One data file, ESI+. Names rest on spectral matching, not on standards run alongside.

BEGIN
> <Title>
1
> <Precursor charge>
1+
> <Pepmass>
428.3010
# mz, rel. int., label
100.0758, 5, C5H10NO+
101.0590, 6, C5H9O2+
118.0867, 100, C5H12NO2+
119.0900, 11, 
121.1000, 5, 
126.0910, 13, C7H12NO+
144.1024, 38, C7H14NO2+
146.0802, 7, 
147.0447, 5, C9H7O2+
186.1477, 6, 
408.2735, 8, 
410.2576, 4, 
426.2753, 7, 
428.2991, 10, C23H42NO6+ (precursor)
END
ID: Ion formula C23H42NO6+; adduct and structure open. (p = 0.98). Retention 4.3 min.

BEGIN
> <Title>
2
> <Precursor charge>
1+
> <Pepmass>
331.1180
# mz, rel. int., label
173.0604, 9, C11H9O2+
207.0811, 16, C15H11O+
210.0681, 8, 
221.0964, 33, C16H13O+
225.0915, 53, C15H13O2+
226.0948, 9, 
239.1071, 9, C16H15O2+ (loss of C2H4O4)
249.0913, 53, C17H13O2+ (loss of CH6O4)
250.0951, 9, 
253.0868, 9, C16H13O3+ (loss of C2H6O3)
267.1020, 100, C17H15O3+ (loss of CH2O2 + H2O)
268.1055, 18, 
277.0869, 16, C18H13O3+ (loss of 3 H2O)
295.0970, 28, C18H15O4+ (loss of 2 H2O)
END
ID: C18H19O6+; most likely C18H18O6 as [M+H]+. No structure assigned. (p = 1.00). Retention 3.7 min.

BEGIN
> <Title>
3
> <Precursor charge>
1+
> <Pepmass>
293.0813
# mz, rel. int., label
191.0887, 8, 
211.0765, 22, C14H11O2+ (loss of C4H2O2)
219.0812, 19, C16H11O+ (loss of C2H2O3)
237.0937, 6, 
247.0752, 100, C17H11O2+ (loss of CH2O2)
248.0820, 20, 
249.0875, 7, 
253.0857, 11, 
265.0896, 11, 
267.1031, 7, 
275.0709, 11, C18H11O3+ (loss of H2O)
276.0776, 6, 
277.0869, 11, 
293.0813, 7, C18H13O4+ (precursor)
END
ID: Ion formula C18H13O4+; adduct and structure open. (p = 1.00). Retention 3.5 min.
Chance of each structure for C18H12O4 [M+H]+: 0.06 2,3-bis(4-hydroxyphenyl)cyclohexa-2,5-diene-1,4-dione, O=C1C=CC(=O)C(c2ccc(O)cc2)=C1c1ccc(O)cc1 | 0.04 4,5,9-trihydroxy-2-methylbenzo[b]fluoren-10-one, Cc1cc(O)c2c(c1)C=C1C(=O)c3c(O)cccc3C(O)=C12 | 0.90 other

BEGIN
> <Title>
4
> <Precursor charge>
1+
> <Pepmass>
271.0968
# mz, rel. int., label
131.0494, 22, C9H7O+
165.0715, 25, C13H9+
178.0786, 29, C14H10+•
179.0858, 54, C14H11+ (loss of C2H4O4)
181.0650, 30, C13H9O+ (loss of C3H6O3)
182.0739, 31, C13H10O+•
183.0810, 27, C13H11O+ (loss of C3H4O3)
197.0958, 17, C14H13O+ (loss of C2H2O3)
207.0794, 45, 
210.0691, 79, C14H10O2+•
211.0748, 51, C14H11O2+ (loss of C2H4O2)
212.0826, 24, C14H12O2+•
225.0912, 100, C15H13O2+ (loss of CH2O2)
271.0974, 43, C16H15O4+ (precursor)
END
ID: C16H15O4+; most likely C16H14O4 as [M+H]+. No structure assigned. (p = 0.89). Retention 3.5 min.

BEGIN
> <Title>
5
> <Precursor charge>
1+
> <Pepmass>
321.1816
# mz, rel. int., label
83.0858, 21, C6H11+
108.0808, 74, C7H10N+
109.0842, 9, 
126.0912, 35, C7H12NO+
136.0762, 74, C8H10NO+
137.0795, 6, 
150.0920, 100, C9H12NO+
151.0939, 9, 
168.1022, 61, C9H14NO2+
169.1056, 7, 
178.0864, 32, C10H12NO2+
196.0970, 24, C10H14NO3+
233.1645, 10, C14H21N2O+ (loss of C3H4O3)
275.1754, 6, C16H23N2O2+ (loss of CH2O2)
END
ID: C17H25N2O4+; most likely C17H24N2O4 as [M+H]+. No structure assigned. (p = 0.90). Retention 4.0 min.

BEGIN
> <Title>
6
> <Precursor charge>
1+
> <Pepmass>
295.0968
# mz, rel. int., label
107.0496, 12, C7H7O+
173.0602, 13, C11H9O2+
179.0859, 11, C14H11+
197.0968, 10, C14H13O+ (loss of C4H2O3)
207.0809, 21, C15H11O+ (loss of C3H4O3)
210.0679, 12, C14H10O2+•
221.0964, 41, C16H13O+ (loss of C2H2O3)
225.0914, 49, C15H13O2+ (loss of C3H2O2)
249.0915, 64, C17H13O2+ (loss of CH2O2)
250.0943, 12, 
267.1018, 100, C17H15O3+ (loss of CO)
268.1052, 16, 
277.0866, 20, C18H13O3+ (loss of H2O)
295.0970, 30, C18H15O4+ (precursor)
END
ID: Ion formula C18H15O4+; adduct and structure open. (p = 1.00). Retention 3.7 min.

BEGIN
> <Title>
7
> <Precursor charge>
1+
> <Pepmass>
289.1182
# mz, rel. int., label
95.0870, 7, 
156.0787, 9, 
163.1087, 8, 
168.0811, 25, C12H10N+
170.0954, 100, 
171.0976, 9, 
180.0826, 17, 
182.0979, 10, C13H12N+
198.0899, 9, 
212.0719, 7, C13H10NO2+ (loss of C2H7NO2)
216.1023, 20, C13H14NO2+ (loss of C2H3NO2)
217.1070, 10, 
226.0843, 7, 
246.1202, 7, 
END
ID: C15H17N2O4+; most likely C15H16N2O4 as [M+H]+. No structure assigned. (p = 0.95). Retention 2.6 min.
Chance of each structure for C15H16N2O4 [M+H]+: 0.49 O=C(O)CCC1NC(C(=O)O)Cc2c1[nH]c1ccccc21 | 0.09 O=C(O)CCC1(C(=O)O)NCCc2c1[nH]c1ccccc21 | 0.42 other

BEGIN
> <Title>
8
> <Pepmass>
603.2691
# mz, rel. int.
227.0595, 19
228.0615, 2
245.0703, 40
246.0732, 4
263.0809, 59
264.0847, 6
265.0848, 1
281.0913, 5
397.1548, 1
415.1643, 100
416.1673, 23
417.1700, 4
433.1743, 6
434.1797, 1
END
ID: Unknown. Retention 3.6 min.

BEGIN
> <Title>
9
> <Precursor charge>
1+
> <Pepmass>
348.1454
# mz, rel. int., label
133.1013, 15, C10H13+
176.1077, 14, C11H14NO+
178.1243, 13, C11H16NO+
221.0969, 22, C16H13O+
225.0935, 33, 
226.0918, 15, 
232.1685, 19, 
249.0896, 24, 
250.1835, 12, 
267.1031, 100, C17H15O3+ (loss of CH7NO3)
295.0980, 47, C18H15O4+ (loss of 2 H2O + NH3)
317.1034, 20, C17H17O6+ (loss of CH5N)
325.0715, 25, 
343.0847, 18, 
END
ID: Ion formula C18H22NO6+; adduct and structure open. (p = 0.91). Retention 3.8 min.

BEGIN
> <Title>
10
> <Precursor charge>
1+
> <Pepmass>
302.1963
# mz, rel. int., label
83.0499, 21, C5H7O+
84.0816, 33, C5H10N+
100.0765, 41, C5H10NO+
101.0601, 23, C5H9O2+
112.0762, 100, C6H10NO+
140.0719, 41, C7H10NO2+
149.0952, 18, 
166.1250, 24, 
168.1018, 26, C9H14NO2+
184.1330, 70, C10H18NO2+
238.1810, 40, C14H24NO2+ (loss of CH2O2 + H2O)
248.1655, 19, C15H22NO2+ (loss of 3 H2O)
266.1746, 78, C15H24NO3+ (loss of 2 H2O)
302.1957, 85, C15H28NO5+ (precursor)
END
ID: Ion formula C15H28NO5+; adduct and structure open. (p = 0.92). Retention 3.0 min.

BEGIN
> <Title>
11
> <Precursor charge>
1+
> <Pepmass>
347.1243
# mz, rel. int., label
213.0658, 10, C12H9N2O2+
213.1022, 10, C13H13N2O+
241.0991, 13, C14H13N2O2+
255.0766, 26, C14H11N2O3+ (loss of C3H8O3)
255.1113, 11, 
269.0950, 17, 
273.0868, 15, C14H13N2O4+ (loss of C3H6O2)
283.1075, 56, C16H15N2O3+ (loss of CH2O2 + H2O)
293.0904, 25, C14H15NO6+•
311.1035, 95, C17H15N2O4+ (loss of 2 H2O)
312.1040, 21, 
329.1136, 100, C17H17N2O5+ (loss of H2O)
330.1163, 17, 
347.1223, 26, C17H19N2O6+ (precursor)
END
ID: C17H19N2O6+; most likely C17H18N2O6 as [M+H]+. No structure assigned. (p = 0.94). Retention 3.4 min.

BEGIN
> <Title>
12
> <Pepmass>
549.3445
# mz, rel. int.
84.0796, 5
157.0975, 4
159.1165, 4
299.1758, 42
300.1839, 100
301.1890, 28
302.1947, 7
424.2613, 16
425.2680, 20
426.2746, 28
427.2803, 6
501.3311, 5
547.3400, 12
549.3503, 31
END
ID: No confident match or formula. Retention 4.7 min.

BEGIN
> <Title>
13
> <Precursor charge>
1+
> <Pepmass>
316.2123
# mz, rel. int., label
84.0811, 92, C5H10N+
100.0763, 10, C5H10NO+
101.0606, 27, C5H9O2+
112.0765, 76, C6H10NO+
123.0443, 12, C7H7O2+
126.0912, 8, C7H12NO+
130.0863, 100, C6H12NO2+
131.0898, 6, 
159.0927, 7, 
175.0755, 6, 
180.1356, 9, 
280.1906, 8, C16H26NO3+ (loss of 2 H2O)
298.2013, 8, C16H28NO4+ (loss of H2O)
316.2104, 16, C16H30NO5+ (precursor)
END
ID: Tentative composition C16H30NO5+. (p = 0.82). Retention 3.2 min.

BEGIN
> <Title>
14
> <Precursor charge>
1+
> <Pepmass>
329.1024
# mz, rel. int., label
107.0491, 25, C7H7O+
144.0566, 15, C10H8O+•
191.0871, 15, C15H11+
209.0981, 17, C15H13O+
211.0764, 28, C14H11O2+
219.0811, 49, C16H11O+
221.0947, 14, 
237.0908, 63, C16H13O2+ (loss of C2H4O4)
247.0757, 100, C17H11O2+ (loss of CH6O4)
248.0816, 21, 
253.0870, 22, C16H13O3+ (loss of C2H4O3)
263.0708, 44, C17H11O3+ (loss of CH6O3)
265.0871, 24, C17H13O3+ (loss of CH2O2 + H2O)
277.0868, 20, 
END
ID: C18H17O6+; most likely C18H16O6 as [M+H]+. No structure assigned. (p = 0.91). Retention 3.5 min.

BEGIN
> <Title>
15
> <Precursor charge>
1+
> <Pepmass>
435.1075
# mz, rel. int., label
107.0491, 33, C7H7O+
311.0546, 26, C17H11O6+
312.0602, 5, 
323.0553, 61, C18H11O6+
324.0594, 8, 
371.0908, 8, C23H15O5+ (loss of CH2O2 + H2O)
384.0646, 7, 
399.0870, 43, C24H15O6+ (loss of 2 H2O)
400.0896, 8, 
402.0739, 25, C23H14O7+•
417.0965, 100, C24H17O7+ (loss of H2O)
418.1004, 26, 
419.1032, 5, 
435.1075, 15, C24H19O8+ (precursor)
END
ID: C24H19O8+; most likely C24H18O8 as [M+H]+. No structure assigned. (p = 0.94). Retention 4.1 min.

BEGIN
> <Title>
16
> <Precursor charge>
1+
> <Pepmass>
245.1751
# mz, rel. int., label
79.0548, 11, C6H7+
81.0707, 14, C6H9+
91.0544, 13, C7H7+
93.0705, 38, C7H9+
95.0863, 22, C7H11+
105.0701, 14, C8H9+
107.0858, 100, C8H11+
109.1009, 18, C8H13+
119.0857, 24, C9H11+
121.1016, 56, C9H13+
135.1170, 15, C10H15+
153.0911, 12, 
161.1334, 19, C12H17+ (loss of CH8O4)
163.1485, 78, C12H19+ (loss of CH6O4)
END
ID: C13H25O4+; most likely C13H24O4 as [M+H]+. No structure assigned. Likely class: Prenol lipids. (p = 0.95). Retention 3.3 min.

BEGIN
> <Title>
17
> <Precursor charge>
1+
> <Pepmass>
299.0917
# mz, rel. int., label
131.0495, 9, C9H7O+
179.0855, 19, C14H11+
183.0817, 22, C13H11O+
197.0985, 13, 
207.0816, 30, C15H11O+ (loss of C2H4O4)
210.0684, 20, C14H10O2+•
211.0749, 36, C14H11O2+ (loss of C3H4O3)
225.0912, 88, C15H13O2+ (loss of C2H2O3)
226.0942, 13, 
235.0753, 14, C16H11O2+ (loss of CH2O2 + H2O)
253.0857, 100, C16H13O3+ (loss of CH2O2)
254.0900, 17, 
257.0816, 100, C15H13O4+ (loss of C2H2O)
258.0836, 14, 
END
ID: Ion formula C17H15O5+; adduct and structure open. (p = 1.00). Retention 3.5 min.

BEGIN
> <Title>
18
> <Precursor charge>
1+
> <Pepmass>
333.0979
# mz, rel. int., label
107.0487, 14, C7H7O+
123.0441, 12, C7H7O2+
131.0486, 7, C9H7O+
171.0815, 9, C12H11O+
195.0793, 12, 
198.0662, 7, 
213.0919, 6, C14H13O2+
223.0771, 11, C15H11O2+
226.0628, 17, C14H10O3+•
233.1287, 15, 
241.0869, 100, C15H13O3+ (loss of C2H4O4)
242.0885, 13, 
269.0786, 10, 
287.0918, 10, C16H15O5+ (loss of CH2O2)
END
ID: C17H17O7+; most likely C17H16O7 as [M+H]+. No structure assigned. (p = 0.95). Retention 3.0 min.

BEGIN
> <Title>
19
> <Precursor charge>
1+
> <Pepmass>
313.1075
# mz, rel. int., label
107.0492, 12, C7H7O+
173.0602, 17, C11H9O2+
179.0856, 13, C14H11+
207.0805, 24, C15H11O+
210.0681, 16, C14H10O2+•
221.0962, 47, C16H13O+ (loss of C2H4O4)
225.0915, 61, C15H13O2+ (loss of C3H4O3)
249.0915, 71, C17H13O2+ (loss of CH2O2 + H2O)
250.0947, 12, 
253.0864, 14, C16H13O3+ (loss of C2H4O2)
267.1018, 100, C17H15O3+ (loss of CH2O2)
268.1048, 15, 
277.0865, 24, C18H13O3+ (loss of 2 H2O)
295.0966, 23, C18H15O4+ (loss of H2O)
END
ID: C18H17O5+; most likely C18H16O5 as [M+H]+. No structure assigned. (p = 0.90). Retention 3.7 min.

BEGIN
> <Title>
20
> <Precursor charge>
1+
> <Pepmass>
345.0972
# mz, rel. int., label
114.0547, 5, 
123.0430, 5, 
207.0822, 5, C15H11O+
211.0762, 11, C14H11O2+
219.0786, 6, 
235.0753, 13, C16H11O2+
253.0852, 21, C16H13O3+ (loss of C2H4O4)
263.0701, 100, C17H11O3+ (loss of CH6O4)
264.0749, 18, 
265.0835, 8, 
279.0666, 7, C17H11O4+ (loss of CH6O3)
281.0805, 27, C17H13O4+ (loss of CH2O2 + H2O)
291.0658, 6, C18H11O4+ (loss of 3 H2O)
309.0763, 7, C18H13O5+ (loss of 2 H2O)
END
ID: C18H17O7+; most likely C18H16O7 as [M+H]+. No structure assigned. (p = 0.99). Retention 3.0 min.

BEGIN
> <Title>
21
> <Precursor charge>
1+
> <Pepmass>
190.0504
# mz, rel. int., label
89.0384, 5, C7H5+
91.0560, 2, 
115.0538, 2, 
116.0498, 84, C8H6N+ (loss of C2H2O3)
117.0534, 5, 
134.0607, 4, 
144.0449, 100, C9H6NO+ (loss of CH2O2)
145.0475, 13, 
145.1026, 2, 
162.0556, 69, C9H8NO2+ (loss of CO)
163.0590, 6, 
END
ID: Putatively Kynurenic acid (C10H7NO3, [M+H]+): [nH]1c(C(=O)O)cc(=O)c2ccccc12 Stereochemistry is not determined. Belongs to Quinolines and derivatives. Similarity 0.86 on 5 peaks. Retention 3.4 min.

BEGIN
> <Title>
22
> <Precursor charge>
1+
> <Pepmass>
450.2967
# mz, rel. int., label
83.0602, 4, C4H7N2+
95.0582, 3, 
105.0709, 5, C8H9+
110.0718, 38, C5H8N3+
125.0964, 3, C8H13O+
136.0615, 3, C4H10NO4+
156.0769, 34, C6H10N3O2+
157.0817, 3, 
404.2914, 31, C23H38N3O3+ (loss of CH2O2)
405.2911, 12, 
406.3091, 8, C23H40N3O3+ (loss of CO2)
407.3154, 3, 
448.2746, 4, 
450.2969, 100, C24H40N3O5+ (precursor)
END
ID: C24H40N3O5+; most likely C24H39N3O5 as [M+H]+. No structure assigned. Likely class: Carboxylic acids and derivatives. (p = 0.77). Retention 4.2 min.

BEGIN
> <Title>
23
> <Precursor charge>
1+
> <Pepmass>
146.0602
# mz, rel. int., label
77.0401, 2, 
91.0540, 3, 
101.0374, 8, 
115.0550, 2, 
119.0497, 3, 
127.0409, 2, 
128.0502, 100, C9H6N+ (loss of H2O)
129.0514, 20, 
130.0415, 3, 
146.0597, 39, C9H8NO+ (precursor)
END
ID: Ion formula C9H8NO+; adduct and structure open. Likely class: Isoquinolines and derivatives. (p = 1.00). Retention 3.0 min.

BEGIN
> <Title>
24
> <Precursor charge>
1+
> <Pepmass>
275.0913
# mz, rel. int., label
86.0605, 24, 
91.0544, 34, C7H7+
107.0485, 100, C7H7O+
119.0499, 34, C8H7O+
120.0569, 30, C8H8O+•
135.0440, 83, C8H7O2+
136.0501, 25, 
165.0693, 45, C13H9+
183.0815, 49, C13H11O+ (loss of C2H4O4)
211.0753, 37, C14H11O2+ (loss of CH2O2 + H2O)
215.0681, 15, 
229.0857, 94, C14H13O3+ (loss of CH2O2)
230.0891, 15, 
273.1687, 19, 
END
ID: C15H15O5+; most likely C15H14O5 as [M+H]+. No structure assigned. Likely class: Stilbenes. (p = 0.97). Retention 3.3 min.
Chance of each structure for C15H14O5 [M+H]+: 0.06 O=C(O)C(Cc1ccc(O)cc1)c1cc(O)cc(O)c1 (in silico) | 0.03 3-(2,4-dihydroxyphenyl)-2-(4-hydroxyphenyl)propanoic acid, O=C(O)C(Cc1ccc(O)cc1O)c1ccc(O)cc1 | 0.03 O=C(O)C(Cc1cccc(O)c1)c1cc(O)cc(O)c1 (in silico) | 0.88 other

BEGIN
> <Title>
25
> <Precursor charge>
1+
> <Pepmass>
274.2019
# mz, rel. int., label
84.0809, 9, C5H10N+
100.0743, 15, 
101.0592, 14, C5H9O2+
112.0760, 16, C6H10NO+
156.1389, 28, C9H18NO+
163.0391, 30, 
169.0789, 9, 
173.1065, 7, 
174.1493, 8, C9H20NO2+
196.1718, 7, 
210.1875, 15, 
212.1659, 17, C12H22NO2+ (loss of C2H6O2)
238.1801, 37, C14H24NO2+ (loss of 2 H2O)
274.2018, 100, C14H28NO4+ (precursor)
END
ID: C14H28NO4+; most likely C14H27NO4 as [M+H]+. No structure assigned. Likely class: Fatty Acyls. (p = 0.94). Retention 3.1 min.
Chance of each structure for C14H27NO4 [M+H]+: 0.16 O=C(O)CCCCCCCCNCCCCC(=O)O (in silico) | 0.84 other

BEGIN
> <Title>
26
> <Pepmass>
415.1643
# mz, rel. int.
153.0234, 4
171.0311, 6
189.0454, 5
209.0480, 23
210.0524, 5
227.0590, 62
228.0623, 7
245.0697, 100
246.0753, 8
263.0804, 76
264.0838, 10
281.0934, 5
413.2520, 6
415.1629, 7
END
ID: No annotation. Retention 3.6 min.

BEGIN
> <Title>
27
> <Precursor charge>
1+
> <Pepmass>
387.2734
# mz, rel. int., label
95.0494, 3, 
118.0888, 3, 
124.0768, 5, C7H10NO+
131.0860, 4, 
157.1038, 3, 
178.1204, 26, C9H17NNaO+
179.1248, 5, 
180.1032, 6, C10H14NO2+
191.0387, 3, 
196.1308, 4, 
205.1314, 100, C10H18N2NaO+
206.1356, 13, 
227.0668, 3, 
385.2192, 9, 
END
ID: Ion formula C20H36N4NaO2+; adduct and structure open. (p = 0.98). Retention 3.7 min.

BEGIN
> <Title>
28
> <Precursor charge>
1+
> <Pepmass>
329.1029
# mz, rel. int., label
123.0443, 66, C7H7O2+
124.0492, 16, 
145.0656, 31, C10H9O+
195.0821, 25, C14H11O+
199.0403, 16, C12H7O3+
201.0543, 100, C12H9O3+
219.0802, 19, C16H11O+
223.0772, 30, C15H11O2+
239.0679, 12, 
247.0746, 17, C17H11O2+ (loss of CH6O4)
251.0711, 14, C16H11O3+ (loss of C2H6O3)
293.0796, 57, 
294.0823, 15, 
311.0905, 34, C18H15O5+ (loss of H2O)
END
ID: C18H17O6+; most likely C18H16O6 as [M+H]+. No structure assigned. (p = 0.92). Retention 2.6 min.

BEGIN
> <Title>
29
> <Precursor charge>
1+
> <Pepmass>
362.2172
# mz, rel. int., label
100.0765, 30, C5H10NO+
101.0600, 21, C5H9O2+
112.0763, 20, C6H10NO+
140.0710, 24, C7H10NO2+
152.0703, 22, C8H10NO2+
163.1128, 17, C11H15O+
184.1333, 21, C10H18NO2+
266.1741, 41, C15H24NO3+ (loss of C2H8O4)
284.1848, 44, C15H26NO4+ (loss of C2H6O3)
302.1961, 100, C15H28NO5+ (loss of C2H4O2)
308.1862, 29, C17H26NO4+ (loss of 3 H2O)
326.1987, 35, C17H28NO5+ (loss of 2 H2O)
344.2063, 20, C17H30NO6+ (loss of H2O)
362.2185, 81, C17H32NO7+ (precursor)
END
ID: C17H32NO7+; most likely C17H31NO7 as [M+H]+. No structure assigned. (p = 0.96). Retention 3.0 min.

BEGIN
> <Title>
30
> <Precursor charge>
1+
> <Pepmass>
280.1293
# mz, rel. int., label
94.0648, 8, C6H8N+
119.0605, 37, C7H7N2+
122.0601, 9, C7H8NO+
134.0596, 14, C8H8NO+
147.0555, 8, C8H7N2O+
148.0636, 9, 
149.0710, 70, C8H9N2O+
150.0555, 25, C8H8NO2+
150.0766, 15, 
152.0700, 10, C8H10NO2+
154.0865, 21, C8H12NO2+
165.0665, 100, C8H9N2O2+
166.0720, 16, 
280.1292, 23, C13H18N3O4+ (precursor)
END
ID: Ion formula C13H18N3O4+; adduct and structure open. (p = 0.93). Retention 2.6 min.
Chance of each structure for C13H17N3O4 [M+H]+: 0.12 Cc1ncc(CO)c(C=NN2CCCC2C(=O)O)c1O (in silico) | 0.88 other

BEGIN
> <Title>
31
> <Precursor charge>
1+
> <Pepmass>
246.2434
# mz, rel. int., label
70.0672, 6, 
88.0769, 17, 
93.0698, 6, C7H9+
102.0928, 7, 
106.0866, 8, 
107.0886, 3, 
119.0852, 4, 
121.0654, 4, 
124.0857, 6, 
148.0838, 5, 
184.2053, 4, C12H26N+ (loss of C2H6O2)
228.2337, 31, C14H30NO+ (loss of H2O)
244.2113, 3, 
246.2427, 100, C14H32NO2+ (precursor)
END
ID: Ion formula C14H32NO2+; adduct and structure open. (p = 1.00). Retention 4.6 min.

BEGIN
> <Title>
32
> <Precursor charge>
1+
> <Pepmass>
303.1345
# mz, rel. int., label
121.1015, 14, C9H13+
124.0767, 12, C7H10NO+
133.1039, 12, 
201.1044, 12, 
213.0652, 11, C12H9N2O2+ (loss of C4H10O2)
214.1167, 18, 
215.0835, 32, C12H11N2O2+ (loss of C4H8O2)
228.0910, 15, C13H12N2O2+•
229.1332, 47, C14H17N2O+ (loss of C2H2O3)
242.1085, 18, 
243.1137, 62, C14H15N2O2+ (loss of C2H4O2)
257.1297, 100, C15H17N2O2+ (loss of CH2O2)
258.1333, 19, 
285.1240, 36, C16H17N2O3+ (loss of H2O)
END
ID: C16H19N2O4+; most likely C16H18N2O4 as [M+H]+. No structure assigned. (p = 0.94). Retention 3.9 min.
Chance of each structure for C16H18N2O4 [M+H]+: 0.14 C=CC1=C(C)C(=O)NC1=CC1=C(C)C(CCC(=O)O)C(=O)N1 | 0.13 C=CC1=C(C)C(=CC2=C(C)C(CCC(=O)O)C(=O)N2)NC1=O | 0.73 other

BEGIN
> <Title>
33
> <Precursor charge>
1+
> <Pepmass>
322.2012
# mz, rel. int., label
84.0795, 9, 
120.0786, 9, 
124.0765, 10, C7H10NO+
136.0763, 63, C8H10NO+
164.0707, 100, C9H10NO2+
176.1437, 13, C12H18N+
182.0852, 7, 
204.1389, 81, C13H18NO+
205.1414, 10, 
222.1493, 62, C13H20NO2+
223.1470, 9, 
233.1647, 8, 
279.1674, 9, 
322.2008, 78, C18H28NO4+ (precursor)
END
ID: Ion formula C18H28NO4+; adduct and structure open. (p = 0.99). Retention 3.2 min.

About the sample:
Sample origin: Ceratotherium simum simum
Instrument: maXis
Preparation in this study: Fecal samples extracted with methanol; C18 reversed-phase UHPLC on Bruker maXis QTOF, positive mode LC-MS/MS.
Material: feces
Method: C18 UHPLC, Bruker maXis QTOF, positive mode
Extract: methanol
Dataset: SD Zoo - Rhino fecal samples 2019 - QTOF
